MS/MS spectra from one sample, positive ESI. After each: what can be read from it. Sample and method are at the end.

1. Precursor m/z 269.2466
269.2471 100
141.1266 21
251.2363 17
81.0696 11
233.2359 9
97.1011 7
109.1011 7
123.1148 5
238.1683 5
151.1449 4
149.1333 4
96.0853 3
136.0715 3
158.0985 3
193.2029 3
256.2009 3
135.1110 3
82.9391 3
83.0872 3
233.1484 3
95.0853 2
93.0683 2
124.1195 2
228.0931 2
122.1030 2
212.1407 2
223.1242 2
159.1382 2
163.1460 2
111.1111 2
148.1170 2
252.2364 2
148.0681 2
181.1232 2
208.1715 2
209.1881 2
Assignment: Fragment formulas: 251.2363 C17H31O+, 141.1266 C9H17O+, 123.1148 C9H15+, 109.1011 C8H13+, 97.1011 C7H13+, 81.0696 C6H9+. Composition C17H33O2+; not identified further. tR 6.7 min.

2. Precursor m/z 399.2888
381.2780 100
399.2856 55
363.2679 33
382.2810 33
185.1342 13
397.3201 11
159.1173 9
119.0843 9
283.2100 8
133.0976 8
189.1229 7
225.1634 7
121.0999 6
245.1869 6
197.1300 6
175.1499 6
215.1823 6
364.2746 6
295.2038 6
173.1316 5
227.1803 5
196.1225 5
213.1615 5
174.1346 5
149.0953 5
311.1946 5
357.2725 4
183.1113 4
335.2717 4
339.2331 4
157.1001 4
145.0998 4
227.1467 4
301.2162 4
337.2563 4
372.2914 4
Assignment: Composition C26H39O3+; not identified further. tR 5.9 min.
Possible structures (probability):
  CC=C1C(=O)C2C(CCC3(C)C(C(C)CCC(=O)O)CCC23)C2(C)CCC(O)CC12 as [M+H-H2O]+ 9%
  CC1(C)C(=O)CCC2(C)C3CCC4(C)C(C5COC(=O)C5)CCC4(C)C3=CCC12 as [M+H]+ 5%
  none of these 86%

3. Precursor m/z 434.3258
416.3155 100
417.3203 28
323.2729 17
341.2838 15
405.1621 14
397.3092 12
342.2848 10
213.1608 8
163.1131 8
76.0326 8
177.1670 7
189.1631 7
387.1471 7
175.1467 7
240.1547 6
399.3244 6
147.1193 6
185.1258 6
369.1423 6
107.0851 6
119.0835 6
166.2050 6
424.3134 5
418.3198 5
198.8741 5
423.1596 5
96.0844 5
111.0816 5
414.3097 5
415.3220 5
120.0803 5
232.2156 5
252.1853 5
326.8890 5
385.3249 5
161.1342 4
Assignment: Main product ions: 416.3155 C26H42NO3+, 341.2838 C24H37O+, 323.2729 C24H35+. Composition C26H44NO4+; not identified further. Class: Steroids and steroid derivatives. tR 5.6 min.

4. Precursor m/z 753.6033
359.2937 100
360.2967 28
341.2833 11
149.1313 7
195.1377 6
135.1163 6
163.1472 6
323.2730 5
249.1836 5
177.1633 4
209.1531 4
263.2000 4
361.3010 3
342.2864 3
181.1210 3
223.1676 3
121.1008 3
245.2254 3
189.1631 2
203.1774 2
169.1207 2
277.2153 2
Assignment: Assigned ions: 359.2937 C24H39O2+, 341.2833 C24H37O+, 149.1313 C11H17+. Composition C48H81O6+; not identified further. tR 6.3 min.

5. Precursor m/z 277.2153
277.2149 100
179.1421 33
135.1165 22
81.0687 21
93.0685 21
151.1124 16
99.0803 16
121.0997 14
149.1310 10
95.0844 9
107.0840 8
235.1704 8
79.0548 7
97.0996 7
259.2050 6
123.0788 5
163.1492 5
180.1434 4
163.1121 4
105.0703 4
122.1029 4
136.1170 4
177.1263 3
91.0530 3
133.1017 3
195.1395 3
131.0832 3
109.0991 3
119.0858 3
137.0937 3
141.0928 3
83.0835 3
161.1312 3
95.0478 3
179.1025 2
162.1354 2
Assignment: Composition C18H29O2+; not identified further. tR 6.1 min.

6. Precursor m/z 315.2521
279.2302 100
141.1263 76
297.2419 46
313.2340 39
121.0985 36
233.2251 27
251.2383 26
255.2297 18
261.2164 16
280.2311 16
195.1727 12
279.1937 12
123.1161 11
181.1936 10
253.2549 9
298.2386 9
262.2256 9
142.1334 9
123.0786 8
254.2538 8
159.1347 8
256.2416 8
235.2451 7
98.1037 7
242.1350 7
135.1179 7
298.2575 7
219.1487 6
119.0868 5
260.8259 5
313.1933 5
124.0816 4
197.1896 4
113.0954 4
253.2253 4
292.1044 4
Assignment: Ion C18H35O4+, likely [M+H]+ of C18H34O4; structure open. tR 5.9 min.

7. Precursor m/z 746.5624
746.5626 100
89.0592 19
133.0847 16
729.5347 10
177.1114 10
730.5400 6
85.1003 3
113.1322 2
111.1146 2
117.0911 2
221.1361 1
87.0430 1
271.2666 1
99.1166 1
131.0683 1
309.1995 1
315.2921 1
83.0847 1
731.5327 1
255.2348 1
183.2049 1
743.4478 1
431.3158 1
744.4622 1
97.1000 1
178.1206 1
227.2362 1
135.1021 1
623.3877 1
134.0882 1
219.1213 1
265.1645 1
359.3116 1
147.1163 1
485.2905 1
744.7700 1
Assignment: Ion C37H80NO13+, likely [M+NH4]+ of C37H76O13; structure open. tR 6.9 min.
Possible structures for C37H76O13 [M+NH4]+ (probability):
  CCCCCCCCCCCCCOCCOCCOCCOCCOCCOCCOCCOCCOCCOCCOCCOCCO 34%
  CC(C)CCCCCCCCCCOCCOCCOCCOCCOCCOCCOCCOCCOCCOCCOCCOCCO 6%
  none of these 60%

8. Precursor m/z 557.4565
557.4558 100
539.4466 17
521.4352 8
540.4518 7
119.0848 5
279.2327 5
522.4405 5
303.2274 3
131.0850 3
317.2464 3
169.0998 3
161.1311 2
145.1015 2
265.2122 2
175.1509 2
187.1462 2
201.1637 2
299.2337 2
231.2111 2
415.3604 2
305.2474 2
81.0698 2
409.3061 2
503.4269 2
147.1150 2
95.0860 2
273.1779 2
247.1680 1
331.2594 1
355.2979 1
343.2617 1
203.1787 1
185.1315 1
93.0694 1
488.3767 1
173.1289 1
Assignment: Assigned ions: 539.4466 C36H59O3+, 521.4352 C36H57O2+, 317.2464 C21H33O2+, 169.0998 C13H13+, 131.0850 C10H11+, 119.0848 C9H11+. Composition C36H61O4+; not identified further. tR 6.0 min.

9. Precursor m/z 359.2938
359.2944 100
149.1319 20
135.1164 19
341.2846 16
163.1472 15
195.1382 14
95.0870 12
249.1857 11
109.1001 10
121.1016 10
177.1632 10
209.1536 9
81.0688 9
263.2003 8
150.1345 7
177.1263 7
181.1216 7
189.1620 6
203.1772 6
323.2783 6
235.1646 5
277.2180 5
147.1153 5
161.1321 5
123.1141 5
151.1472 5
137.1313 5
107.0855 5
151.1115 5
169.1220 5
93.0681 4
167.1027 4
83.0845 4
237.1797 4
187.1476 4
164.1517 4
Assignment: Fragments: 341.2846 C24H37O+, 163.1472 C12H19+, 149.1319 C11H17+, 135.1164 C10H15+. Composition C24H39O2+; not identified further. Possibly an in-source product of scan 4. tR 6.3 min.

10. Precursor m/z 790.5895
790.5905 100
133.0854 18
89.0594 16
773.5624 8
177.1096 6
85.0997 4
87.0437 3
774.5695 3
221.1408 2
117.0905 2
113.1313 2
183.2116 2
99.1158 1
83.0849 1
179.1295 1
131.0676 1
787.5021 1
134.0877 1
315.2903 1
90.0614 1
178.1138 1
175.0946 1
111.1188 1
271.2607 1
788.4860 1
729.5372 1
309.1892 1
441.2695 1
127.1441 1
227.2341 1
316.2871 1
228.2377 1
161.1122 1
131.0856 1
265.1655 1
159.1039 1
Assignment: Ion C39H84NO14+, likely [M+NH4]+ of C39H80O14; structure open. tR 6.8 min.
Possible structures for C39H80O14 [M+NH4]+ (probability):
  CCCCCCCCCCCCCOCCOCCOCCOCCOCCOCCOCCOCCOCCOCCOCCOCCOCCO 37%
  CC(C)CCCCCCCCCCOCCOCCOCCOCCOCCOCCOCCOCCOCCOCCOCCOCCOCCO 6%
  none of these 57%

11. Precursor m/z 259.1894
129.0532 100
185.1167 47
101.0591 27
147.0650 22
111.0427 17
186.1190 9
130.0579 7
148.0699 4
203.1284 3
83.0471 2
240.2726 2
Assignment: Level 2: dibutyladipate | C14H26O4 | [M+H]+ | CCCCOC(=O)CCCCC(=O)OCCCC. tR 6.2 min.

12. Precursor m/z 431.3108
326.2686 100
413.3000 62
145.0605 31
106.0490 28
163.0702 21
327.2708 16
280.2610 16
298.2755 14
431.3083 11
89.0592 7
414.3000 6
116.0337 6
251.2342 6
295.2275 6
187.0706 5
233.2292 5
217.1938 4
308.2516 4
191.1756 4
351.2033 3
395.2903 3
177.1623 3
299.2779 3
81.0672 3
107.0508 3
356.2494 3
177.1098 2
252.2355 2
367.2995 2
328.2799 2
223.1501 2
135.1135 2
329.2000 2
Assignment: Fragments: 413.3000 C22H41N2O5+, 326.2686 C19H36NO3+, 145.0605 C5H9N2O3+. Ion C22H43N2O6+, likely [M+H]+ of C22H42N2O6; structure open. tR 5.9 min.
Possible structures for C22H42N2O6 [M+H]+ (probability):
  N-3-hydroxy-13-methyl-hexadecanoyl glycyl-serine, CC(C)CCCCCCCCCCCC(O)CC(=O)NCC(=O)NC(CO)C(=O)O 46%
  CCCCCCCCCCCCCCC(O)CC(=O)NCC(=O)NC(CO)C(=O)O (in silico) 4%
  none of these 50%

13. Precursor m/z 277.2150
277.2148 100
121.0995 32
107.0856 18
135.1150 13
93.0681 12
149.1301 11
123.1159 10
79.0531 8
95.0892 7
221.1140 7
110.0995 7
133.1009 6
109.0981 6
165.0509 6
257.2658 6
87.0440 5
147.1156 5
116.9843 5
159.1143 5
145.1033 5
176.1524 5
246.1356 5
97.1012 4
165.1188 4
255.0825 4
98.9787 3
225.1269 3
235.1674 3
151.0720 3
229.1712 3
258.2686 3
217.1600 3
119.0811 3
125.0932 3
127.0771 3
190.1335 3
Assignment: Composition C18H29O2+; not identified further. tR 5.6 min.

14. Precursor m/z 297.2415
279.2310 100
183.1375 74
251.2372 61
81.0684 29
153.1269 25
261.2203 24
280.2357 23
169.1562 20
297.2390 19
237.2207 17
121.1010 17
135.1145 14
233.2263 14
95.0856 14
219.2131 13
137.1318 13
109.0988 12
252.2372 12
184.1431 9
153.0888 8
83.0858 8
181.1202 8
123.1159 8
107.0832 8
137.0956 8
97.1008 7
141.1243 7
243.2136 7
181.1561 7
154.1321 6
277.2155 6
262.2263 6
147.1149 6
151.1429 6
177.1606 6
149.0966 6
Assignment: Composition C18H33O3+; not identified further. tR 6.4 min.

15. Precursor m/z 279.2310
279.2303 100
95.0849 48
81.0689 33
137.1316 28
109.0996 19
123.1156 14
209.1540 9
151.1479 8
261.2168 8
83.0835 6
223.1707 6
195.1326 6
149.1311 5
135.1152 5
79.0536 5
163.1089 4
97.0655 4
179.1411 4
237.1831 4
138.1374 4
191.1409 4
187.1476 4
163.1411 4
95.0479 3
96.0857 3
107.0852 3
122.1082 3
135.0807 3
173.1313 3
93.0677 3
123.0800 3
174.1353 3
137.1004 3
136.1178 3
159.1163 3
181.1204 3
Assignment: Fragments: 137.1316 C10H17+, 109.0996 C8H13+, 95.0849 C7H11+, 81.0689 C6H9+. Composition C18H31O2+; not identified further. Class: Fatty Acyls. tR 5.7 min.

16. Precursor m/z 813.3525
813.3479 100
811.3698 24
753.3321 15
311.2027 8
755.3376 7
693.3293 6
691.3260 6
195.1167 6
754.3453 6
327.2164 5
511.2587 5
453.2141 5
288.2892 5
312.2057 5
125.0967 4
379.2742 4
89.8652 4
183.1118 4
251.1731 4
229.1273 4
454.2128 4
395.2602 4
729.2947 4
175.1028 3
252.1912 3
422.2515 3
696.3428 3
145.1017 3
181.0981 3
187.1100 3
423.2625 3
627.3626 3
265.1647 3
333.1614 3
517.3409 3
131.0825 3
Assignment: Unknown. tR 5.6 min.

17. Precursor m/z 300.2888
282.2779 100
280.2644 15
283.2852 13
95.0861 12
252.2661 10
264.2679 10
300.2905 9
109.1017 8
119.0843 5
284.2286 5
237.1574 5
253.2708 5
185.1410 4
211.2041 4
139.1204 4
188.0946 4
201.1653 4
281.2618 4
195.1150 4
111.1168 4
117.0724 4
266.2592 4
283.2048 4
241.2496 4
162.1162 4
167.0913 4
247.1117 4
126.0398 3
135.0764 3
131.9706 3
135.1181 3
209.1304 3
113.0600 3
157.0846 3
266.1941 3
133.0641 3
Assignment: Composition C18H38NO2+; not identified further. tR 5.8 min.

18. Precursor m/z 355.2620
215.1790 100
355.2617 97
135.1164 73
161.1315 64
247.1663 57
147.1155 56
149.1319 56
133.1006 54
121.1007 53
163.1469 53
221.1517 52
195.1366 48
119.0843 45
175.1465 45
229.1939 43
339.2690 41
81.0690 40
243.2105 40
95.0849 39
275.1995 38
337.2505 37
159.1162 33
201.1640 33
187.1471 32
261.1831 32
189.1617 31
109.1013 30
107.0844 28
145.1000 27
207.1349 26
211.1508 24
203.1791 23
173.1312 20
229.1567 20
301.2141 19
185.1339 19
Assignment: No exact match. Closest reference: ChenoDeoxyCholic acid, CC(CCC(=O)O)C1CCC2C3C(O)CC4CC(O)CCC4(C)C3CCC12C ([M+H-2H2O]+ 357.2788), shifted by -2.0157 (-H2). 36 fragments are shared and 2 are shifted. That gives C24H35O2+. The formula is firmer than the structure. tR 5.5 min.

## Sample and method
Sample origin: Homo sapiens
Acquired on: maXis
Study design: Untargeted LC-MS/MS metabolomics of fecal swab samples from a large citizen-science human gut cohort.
Clinical group: unhealthy (not otherwise specified)
Material: feces
Extract: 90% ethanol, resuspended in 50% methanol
Title: AmericanGut3K dataset
